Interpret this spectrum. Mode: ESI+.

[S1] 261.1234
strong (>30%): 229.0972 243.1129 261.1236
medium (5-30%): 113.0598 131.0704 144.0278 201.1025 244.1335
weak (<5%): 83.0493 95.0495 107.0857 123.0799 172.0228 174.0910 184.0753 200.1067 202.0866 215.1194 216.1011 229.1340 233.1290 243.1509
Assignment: Composition C14H17N2O3+; not identified further. Retention time: 3.5 min.
Assigned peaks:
- 83.0493 = C5H7O+
- 95.0495 = C6H7O+
- 107.0857 = C8H11+
- 113.0598 = C6H9O2+
- 123.0799 = C8H11O+
- 131.0704 = C6H11O3+
- 174.0910 = C11H12NO+ (C3H5NO2 lost)
- 184.0753 = C12H10NO+ (C2H7NO2 lost)
- 200.1067 = C13H14NO+ (CH3NO2 lost)
- 201.1025 = C12H13N2O+ (C2H4O2 lost)
- 202.0866 = C12H12NO2+ (C2H5NO lost)
- 216.1011 = C13H14NO2+ (CH3NO lost)
- 229.0972 = C13H13N2O2+ (CH4O lost)
- 233.1290 = C13H17N2O2+ (CO lost)
- 243.1129 = C14H15N2O2+ (H2O lost)
- 261.1236 = precursor

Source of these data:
Source given for the study: environmental samples
Instrument: Q Exactive
Run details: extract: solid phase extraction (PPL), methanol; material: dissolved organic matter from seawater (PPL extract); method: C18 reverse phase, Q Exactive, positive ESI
Data set: Lab ETNP 2017 and 2018
Keywords: DOM, marine metabolomes
